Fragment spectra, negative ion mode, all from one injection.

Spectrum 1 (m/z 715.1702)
[85.0291]=16 [C4H5O2-],[87.0085]=4,[95.0137]=7 [C5H3O2-],[99.0084]=10 [C4H3O3-],[103.0035]=5 [C3H3O4-],[113.0240]=100 [C5H5O3-],[114.0276]=5,[115.0033]=4,[117.0191]=4,[129.0192]=5 [C5H5O4-],[137.0603]=21 [C8H9O2-],[157.0139]=4 [C6H5O5-],[175.0241]=29 [C6H7O6-],[181.0499]=27 [C9H9O4-],[182.0531]=2,[339.0704]=3,[357.0813]=94 [C15H17O10-],[358.0847]=11
Result: Ion formula C30H35O20-; adduct and structure open. Likely class: Organooxygen compounds. RT = 4.1 min Collision energy 35.

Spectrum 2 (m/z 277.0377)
[79.9571]=21,[80.9648]=4,[160.0764]=2,[182.0578]=19 [C9H10O4-•],[197.0449]=9 [C9H9O5-],[197.0812]=100 [C10H13O4-],[198.0844]=9,[259.1185]=4,[277.0378]=42 [C10H13O7S- precursor]
Result: C10H13O7S-; most likely C10H14O7S as [M-H]-. No structure assigned. Likely class: Organic sulfuric acids and derivatives. RT = 4.1 min Collision energy 35.

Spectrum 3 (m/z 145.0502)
[81.0344]=3,[83.0500]=86 [C5H7O-],[84.0533]=5,[101.0605]=100 [C5H9O2-],[102.0638]=5,[127.0398]=12 [C6H7O3-],[145.0502]=52 [C6H9O4- precursor]
Result: Ion formula C6H9O4-; adduct and structure open. Likely class: Fatty Acyls. RT = 4.2 min Collision energy 35.

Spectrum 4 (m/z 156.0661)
[41.9985]=3 [CNO-],[74.0245]=29 [C2H4NO2-],[96.0452]=12 [C5H6NO-],[110.0608]=10 [C6H8NO-],[112.0765]=71 [C6H10NO-],[113.0604]=9 [C6H9O2-],[113.0799]=4,[129.0556]=2,[156.0662]=100 [C7H10NO3- precursor]
Result: Ion formula C7H10NO3-; adduct and structure open. RT = 4.2 min Collision energy 35.

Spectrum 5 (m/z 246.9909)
[123.0448]=100 [C7H7O2-],[124.0481]=8,[167.0345]=7 [C8H7O4-],[203.0012]=8 [C7H7O5S-],[246.9909]=15 [C8H7O7S- precursor]
Result: C8H7O7S-; most likely C8H8O7S as [M-H]-. No structure assigned. RT = 4.2 min Collision energy 35.
Possible structures for C8H8O7S [M-H]- (probability): 2-[4-hydroxy-3-(sulfooxy)phenyl]acetic acid, O=C(O)Cc1ccc(O)c(OS(=O)(=O)O)c1 0.13; Sulfonyloxydihydroxyphenylacetic acid, O=C(O)Cc1ccc(OS(=O)(=O)O)c(O)c1 0.09; something else 0.78

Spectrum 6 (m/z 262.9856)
[168.0058]=48 [C7H4O5-•],[169.0091]=3,[183.0292]=100 [C8H7O5-],[184.0326]=8,[262.9858]=10 [C8H7O8S- precursor]
Result: C8H7O8S-; most likely C8H8O8S as [M-H]-. No structure assigned. RT = 4.2 min Collision energy 35.
Possible structures for C8H8O8S [M-H]- (probability): 3-hydroxy-5-methoxy-4-(sulfooxy)benzoic acid, COc1cc(C(=O)O)cc(O)c1OS(=O)(=O)O 0.30; Methylgallic O-sulfate, COc1c(O)cc(C(=O)O)cc1OS(=O)(=O)O 0.19; 4-hydroxy-3-methoxy-5-sulfooxybenzoic acid, COc1cc(C(=O)O)cc(OS(=O)(=O)O)c1O 0.11; something else 0.40

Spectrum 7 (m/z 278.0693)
[79.9573]=1,[106.9804]=2 [C2H3O3S-],[124.0070]=29 [C2H6NO3S-],[145.0615]=5,[260.0591]=3 [C10H14NO5S-],[278.0694]=100 [C10H16NO6S- precursor]
Result: C10H16NO6S-; most likely C10H17NO6S as [M-H]-. No structure assigned. RT = 4.2 min Collision energy 35.

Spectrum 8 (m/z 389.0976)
[93.0341]=3,[150.0556]=37 [C8H8NO2-],[151.0589]=3,[194.0452]=100 [C9H8NO4-],[195.0488]=9
Result: Ion formula C18H17N2O8-; adduct and structure open. RT = 4.3 min Collision energy 35.

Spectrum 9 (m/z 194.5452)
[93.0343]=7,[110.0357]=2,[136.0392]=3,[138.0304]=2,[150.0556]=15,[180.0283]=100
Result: Unknown. RT = 4.3 min Collision energy 35.

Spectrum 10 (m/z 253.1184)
[93.0343]=5 [C6H5O-],[94.0295]=37 [C5H4NO-],[124.0401]=100 [C6H6NO2-],[125.0435]=7,[128.0713]=9 [C6H10NO2-],[160.8416]=4,[172.9908]=26,[173.9943]=2,[223.1080]=21 [C11H15N2O3-],[253.1186]=70 [C12H17N2O4- precursor]
Result: C12H17N2O4-; most likely C12H18N2O4 as [M-H]-. No structure assigned. RT = 4.3 min Collision energy 35.
Possible structures for C12H18N2O4 [M-H]- (probability): pyrraline, NC(CCCCn1c(C=O)ccc1CO)C(=O)O 0.23; Pyridosine, Cc1cc(=O)c(O)cn1CCCCC(N)C(=O)O 0.06; NC(CCCC[n+]1cc([O-])cc(CO)c1)C(=O)O 0.03; CCCCC(Nn1c(C=O)ccc1CO)C(=O)O 0.03; something else 0.65

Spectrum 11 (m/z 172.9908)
[79.9571]=18,[93.0343]=100 [C6H5O-],[94.0376]=4,[172.9908]=98 [C6H5O4S- precursor]
Result: Ion formula C6H5O4S-; adduct and structure open. Likely class: Organic sulfuric acids and derivatives. RT = 4.3 min Collision energy 35.

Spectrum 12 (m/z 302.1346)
[83.0248]=9 [C3H3N2O-],[84.0088]=2,[96.0088]=3,[98.0244]=2,[112.0399]=3,[127.0510]=5 [C5H7N2O2-],[130.0870]=17 [C6H12NO2-],[138.0920]=8 [C8H12NO-],[169.0976]=7 [C8H13N2O2-],[179.1184]=2,[187.1083]=5 [C8H15N2O3-],[205.0977]=3,[223.1080]=16 [C11H15N2O3-],[267.0977]=100 [C12H15N2O5-],[268.1010]=13,[284.1241]=5 [C12H18N3O5-]
Result: C12H20N3O6-; most likely C12H21N3O6 as [M-H]-. No structure assigned. Likely class: Polypeptides. RT = 4.4 min Collision energy 35.
Possible structures for C12H21N3O6 [M-H]- (probability): Asp-Gly-Leu, CC(C)CC(NC(=O)CNC(=O)C(N)CC(=O)O)C(=O)O 0.18; Asp-Gly-Ile, CCC(C)C(NC(=O)CNC(=O)C(N)CC(=O)O)C(=O)O 0.08; something else 0.74

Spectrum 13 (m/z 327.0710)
[57.0346]=4 [C3H5O-],[59.0137]=50 [C2H3O2-],[71.0136]=17 [C3H3O2-],[72.9929]=42 [C2HO3-],[73.0293]=11 [C3H5O2-],[75.0086]=8 [C2H3O3-],[85.0292]=54 [C4H5O2-],[87.0086]=8 [C3H3O3-],[89.0241]=21 [C3H5O3-],[95.0136]=17 [C5H3O2-],[99.0084]=13 [C4H3O3-],[101.0240]=15,[103.0033]=32 [C3H3O4-],[103.0398]=2,[104.0072]=2,[107.0499]=16,[108.0452]=19,[113.0241]=100 [C5H5O3-],[114.0273]=4,[115.0035]=5 [C4H3O4-],[117.0190]=8 [C4H5O4-],[129.0191]=7 [C5H5O4-],[131.0346]=18 [C5H7O4-],[133.0139]=7 [C4H5O5-],[151.0397]=10 [C8H7O3-],[152.0348]=46,[157.0140]=7 [C6H5O5-],[159.0875]=2,[163.0244]=4,[175.0241]=9 [C6H7O6-],[193.0347]=58,[194.0386]=5
Result: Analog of Phenyl glucuronide (O=C(O)C1OC(Oc2ccccc2)C(O)C(O)C1O); mass difference +58.0055, +C2H2O2. 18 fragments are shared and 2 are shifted. That gives C14H16O9 ([M-H]-). Treat the relationship as a lead only. RT = 4.4 min Collision energy 35.

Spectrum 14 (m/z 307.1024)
[57.0344]=4 [C3H5O-],[59.0136]=22 [C2H3O2-],[71.0136]=30 [C3H3O2-],[72.9929]=5 [C2HO3-],[73.9588]=2,[75.0085]=66 [C2H3O3-],[85.0292]=42 [C4H5O2-],[87.0084]=19 [C3H3O3-],[89.0241]=9 [C3H5O3-],[95.0133]=3 [C5H3O2-],[99.0084]=9 [C4H3O3-],[103.0033]=3 [C3H3O4-],[111.0083]=3 [C5H3O3-],[113.0241]=62 [C5H5O3-],[113.0605]=5 [C6H9O2-],[114.0274]=4,[115.0033]=3 [C4H3O4-],[117.0191]=5 [C4H5O4-],[129.0189]=6 [C5H5O4-],[131.0710]=44 [C6H11O3-],[139.0034]=3,[157.0138]=13 [C6H5O5-],[162.0893]=3,[175.0241]=5 [C6H7O6-],[245.1018]=5 [C11H17O6-],[247.0814]=9 [C10H15O7-],[289.0923]=8 [C12H17O8-],[307.1025]=100 [C12H19O9- precursor]
Result: Ion formula C12H19O9-; adduct and structure open. RT = 4.4 min Collision energy 35.

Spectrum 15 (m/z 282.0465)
[63.9622]=5,[78.9856]=100 [CH3O2S-],[84.0452]=3,[127.0509]=4,[145.0615]=9,[153.0045]=3,[162.0225]=11 [C5H8NO3S-]
Result: C9H16NO5S2-; most likely C9H17NO5S2 as [M-H]-. No structure assigned. RT = 4.4 min Collision energy 35.
Possible structures for C9H17NO5S2 [M-H]- (probability): CC(=O)NC(CSCCCS(C)(=O)=O)C(=O)O (in silico) 0.21; something else 0.79

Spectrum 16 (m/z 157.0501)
[59.0136]=4 [C2H3O2-],[74.0245]=3,[95.0499]=40 [C6H7O-],[113.0605]=100 [C6H9O2-],[114.0638]=6,[114.0922]=3,[116.0714]=23,[139.0398]=3,[157.0501]=55 [C7H9O4- precursor]
Result: C7H9O4-; most likely C7H10O4 as [M-H]-. No structure assigned. RT = 4.5 min Collision energy 35.
Possible structures for C7H10O4 [M-H]- (probability): hept-2-enedioic acid, O=C(O)C=CCCCC(=O)O 0.19; 4-hydroxy-3-oxocyclohexane-1-carboxylic acid, O=C1CC(C(=O)O)CCC1O 0.04; something else 0.77

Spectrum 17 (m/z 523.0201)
[137.0605]=4 [C8H9O2-],[181.0501]=8 [C9H9O4-],[261.0065]=100 [C9H9O7S-],[262.0099]=9
Result: Ion formula C18H19O14S2-; adduct and structure open. RT = 4.5 min Collision energy 35.

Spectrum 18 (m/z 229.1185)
[72.0452]=4 [C3H6NO-],[84.0452]=30 [C4H6NO-],[100.0764]=100 [C5H10NO-],[101.0797]=5,[123.0812]=3,[145.0615]=2,[149.0240]=7,[151.0397]=5 [C8H7O3-],[187.1081]=20 [C8H15N2O3-],[229.1186]=20 [C10H17N2O4- precursor]
Result: C10H17N2O4-; most likely C10H18N2O4 as [M-H]-. No structure assigned. RT = 4.5 min Collision energy 35.

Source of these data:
Acquired on: Thermo Orbitrap Exploris 480
Preparation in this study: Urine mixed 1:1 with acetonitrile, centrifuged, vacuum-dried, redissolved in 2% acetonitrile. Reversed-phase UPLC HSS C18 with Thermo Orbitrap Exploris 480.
Run type: pooled QC
Sample metadata: material: Urine; sample source: Solvent Mixture
Title: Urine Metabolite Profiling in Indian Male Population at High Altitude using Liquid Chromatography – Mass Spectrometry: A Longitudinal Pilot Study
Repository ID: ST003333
